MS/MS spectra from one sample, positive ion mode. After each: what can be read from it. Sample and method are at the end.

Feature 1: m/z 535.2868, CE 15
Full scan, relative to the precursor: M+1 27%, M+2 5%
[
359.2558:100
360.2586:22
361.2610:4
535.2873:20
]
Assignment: Ion C27H44NaO9+, likely [M+Na]+ of C27H44O9; structure open. Likely class: Steroids and steroid derivatives. Retention 7.0 min.
Fragment ions: 535.2873 precursor | 359.2558 C21H36NaO3+
Ranked candidates for C27H44O9 [M+Na]+: Pregnanetriol 3a-O-b-glucuronide, CC(O)C1(O)CCC2C3CCC4CC(OC5OC(C(=O)O)C(O)C(O)C5O)CCC4(C)C3CCC21C: 9% | CC(O)C1CCC2C3CC(O)C4CC(OC5OC(C(=O)O)C(O)C(O)C5O)CCC4(C)C3CCC12C: 4% | none of these: 87%

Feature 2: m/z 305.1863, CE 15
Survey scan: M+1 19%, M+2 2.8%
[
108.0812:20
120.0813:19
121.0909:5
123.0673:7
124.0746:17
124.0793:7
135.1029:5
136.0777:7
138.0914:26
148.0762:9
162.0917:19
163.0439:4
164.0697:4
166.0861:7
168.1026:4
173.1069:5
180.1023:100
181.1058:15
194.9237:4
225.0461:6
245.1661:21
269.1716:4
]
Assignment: The ion is C17H25N2O3+. Retention 3.5 min.
Fragment ions: 245.1661 C15H21N2O+ | 180.1023 C10H14NO2+ | 173.1069 C11H13N2+ | 168.1026 C9H14NO2+ | 166.0861 C9H12NO2+ | 162.0917 C10H12NO+ | 148.0762 C9H10NO+ | 138.0914 C8H12NO+ | 135.1029 C6H15O3+ | 124.0746 C7H10NO+ | 120.0813 C8H10N+ | 108.0812 C7H10N+

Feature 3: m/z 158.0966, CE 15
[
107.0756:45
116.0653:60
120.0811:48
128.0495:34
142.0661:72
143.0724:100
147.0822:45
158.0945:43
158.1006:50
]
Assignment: Ion C11H12N+, likely [M+H]+ of C11H11N; structure open. Retention 12.7 min.
Fragment ions: 142.0661 C10H8N+ | 128.0495 C9H6N+ | 120.0811 C8H10N+
Ranked candidates for C11H11N [M+H]+: 2,6-Dimethylquinoline, Cc1ccc2nc(C)ccc2c1: 26% | none of these: 74%

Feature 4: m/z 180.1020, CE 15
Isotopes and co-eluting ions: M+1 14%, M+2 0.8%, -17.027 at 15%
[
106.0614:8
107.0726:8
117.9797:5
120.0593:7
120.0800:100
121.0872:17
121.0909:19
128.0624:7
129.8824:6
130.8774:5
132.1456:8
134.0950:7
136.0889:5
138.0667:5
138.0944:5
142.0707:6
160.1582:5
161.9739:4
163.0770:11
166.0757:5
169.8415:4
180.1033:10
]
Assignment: The ion is C10H14NO2+. Retention 5.0 min.
Fragment ions: 180.1033 precursor | 120.0800 C8H10N+

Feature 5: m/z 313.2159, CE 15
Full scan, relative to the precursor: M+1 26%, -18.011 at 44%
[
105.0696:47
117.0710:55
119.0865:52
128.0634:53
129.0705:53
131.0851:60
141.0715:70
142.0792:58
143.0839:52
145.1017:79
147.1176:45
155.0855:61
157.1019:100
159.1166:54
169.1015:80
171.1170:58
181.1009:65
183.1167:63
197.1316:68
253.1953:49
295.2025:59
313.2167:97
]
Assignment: The ion is C21H29O2+. Retention 6.0 min.
Fragment ions: 313.2167 precursor | 253.1953 C19H25+ | 197.1316 C15H17+ | 183.1167 C14H15+ | 181.1009 C14H13+ | 171.1170 C13H15+ | 169.1015 C13H13+ | 159.1166 C12H15+ | 157.1019 C12H13+ | 155.0855 C12H11+ | 147.1176 C11H15+ | 145.1017 C11H13+ | 131.0851 C10H11+ | 129.0705 C10H9+ | 119.0865 C9H11+ | 117.0710 C9H9+ | 105.0696 C8H9+

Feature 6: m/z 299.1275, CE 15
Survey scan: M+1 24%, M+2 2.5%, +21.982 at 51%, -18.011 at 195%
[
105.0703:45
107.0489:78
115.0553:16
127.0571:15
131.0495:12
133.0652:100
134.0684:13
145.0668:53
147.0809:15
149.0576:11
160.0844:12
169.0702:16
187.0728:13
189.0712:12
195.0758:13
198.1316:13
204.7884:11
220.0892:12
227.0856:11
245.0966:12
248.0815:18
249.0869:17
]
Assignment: The ion is C18H19O4+. Retention 5.5 min.
Fragment ions: 245.0966 C18H13O+ | 227.0856 C18H11+ | 189.0712 C15H9+ | 147.0809 C10H11O+ | 133.0652 C9H9O+ | 131.0495 C9H7O+ | 115.0553 C9H7+ | 107.0489 C7H7O+ | 105.0703 C8H9+
Ranked candidates for C18H18O4 [M+H]+: Enterolactone, O=C1OCC(Cc2cccc(O)c2)C1Cc1cccc(O)c1: 24% | 3,4-bis[(4-hydroxyphenyl)methyl]oxolan-2-one, O=C1OCC(Cc2ccc(O)cc2)C1Cc1ccc(O)cc1: 6% | none of these: 70%

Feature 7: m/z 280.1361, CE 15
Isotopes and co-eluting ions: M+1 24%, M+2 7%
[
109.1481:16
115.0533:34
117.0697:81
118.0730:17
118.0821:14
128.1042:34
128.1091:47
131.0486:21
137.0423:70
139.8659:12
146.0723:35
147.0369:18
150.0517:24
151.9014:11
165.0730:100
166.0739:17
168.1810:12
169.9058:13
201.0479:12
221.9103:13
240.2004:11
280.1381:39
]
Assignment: The ion is C15H22NO2S+. Retention 5.3 min.
Fragment ions: 280.1381 precursor | 165.0730 C10H13S+ | 137.0423 C8H9S+ | 131.0486 C9H7O+ | 117.0697 C9H9+ | 115.0533 C9H7+

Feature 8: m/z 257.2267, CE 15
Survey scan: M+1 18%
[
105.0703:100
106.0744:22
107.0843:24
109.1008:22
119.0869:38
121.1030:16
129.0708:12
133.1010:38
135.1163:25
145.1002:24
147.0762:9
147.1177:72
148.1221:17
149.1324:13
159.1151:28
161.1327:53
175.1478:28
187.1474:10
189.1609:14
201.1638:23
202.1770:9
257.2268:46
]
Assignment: The ion is C19H29+. Retention 7.0 min.
Fragment ions: 257.2268 precursor | 201.1638 C15H21+ | 187.1474 C14H19+ | 175.1478 C13H19+ | 161.1327 C12H17+ | 149.1324 C11H17+ | 147.1177 C11H15+ | 145.1002 C11H13+ | 135.1163 C10H15+ | 133.1010 C10H13+ | 129.0708 C10H9+ | 119.0869 C9H11+ | 109.1008 C8H13+ | 107.0843 C8H11+ | 105.0703 C8H9+

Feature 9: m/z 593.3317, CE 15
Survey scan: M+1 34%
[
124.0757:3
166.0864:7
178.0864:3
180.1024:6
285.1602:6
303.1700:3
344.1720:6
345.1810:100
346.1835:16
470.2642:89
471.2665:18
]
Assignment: Ion C33H45N4O6+, likely [M+H]+ of C33H44N4O6; structure open. Retention 6.3 min.
Fragment ions: 470.2642 C26H36N3O5+ | 345.1810 C19H25N2O4+ | 285.1602 C17H21N2O2+ | 180.1024 C10H14NO2+ | 166.0864 C9H12NO2+
Ranked candidates for C33H44N4O6 [M+H]+: Urobilinogen, CCC1=C(C)C(Cc2[nH]c(Cc3[nH]c(CC4NC(=O)C(C)=C4CC)c(C)c3CCC(=O)O)c(CCC(=O)O)c2C)NC1=O: 49% | CCC1=C(C)C(Cc2[nH]c(Cc3[nH]c(CC4NC(=O)C(CC)=C4C)c(C)c3CCC(=O)O)c(CCC(=O)O)c2C)NC1=O: 3% | CCC=C(C)C(Cc1[nH]c(C=C2N=C(CC3NC(=O)C(C)=C3CC)C(C)=C2CCC(=O)O)c(CCC(=O)O)c1C)NC=O: 3% | none of these: 45%

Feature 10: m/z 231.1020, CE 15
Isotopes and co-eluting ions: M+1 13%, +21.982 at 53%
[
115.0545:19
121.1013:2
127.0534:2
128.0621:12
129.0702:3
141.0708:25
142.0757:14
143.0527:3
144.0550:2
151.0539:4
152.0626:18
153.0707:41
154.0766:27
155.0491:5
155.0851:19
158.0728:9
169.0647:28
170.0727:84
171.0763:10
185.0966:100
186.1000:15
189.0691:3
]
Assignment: Ion C14H15O3+, likely [M+H]+ of C14H14O3; structure open. Retention 6.6 min.
Fragment ions: 185.0966 C13H13O+ | 169.0647 C12H9O+ | 155.0851 C12H11+ | 155.0491 C11H7O+ | 153.0707 C12H9+ | 141.0708 C11H9+ | 115.0545 C9H7+

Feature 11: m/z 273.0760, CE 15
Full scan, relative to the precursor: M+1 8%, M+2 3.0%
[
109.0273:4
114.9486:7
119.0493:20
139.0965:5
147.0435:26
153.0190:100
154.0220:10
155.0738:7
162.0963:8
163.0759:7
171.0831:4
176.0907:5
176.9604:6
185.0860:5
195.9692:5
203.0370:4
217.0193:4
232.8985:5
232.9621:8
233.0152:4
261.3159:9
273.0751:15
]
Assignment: The ion is C15H13O5+. Retention 3.9 min.
Fragment ions: 273.0751 precursor | 153.0190 C7H5O4+ | 147.0435 C9H7O2+ | 119.0493 C8H7O+ | 109.0273 C6H5O2+

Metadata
Acquired on: Waters SYNAPT G2-S
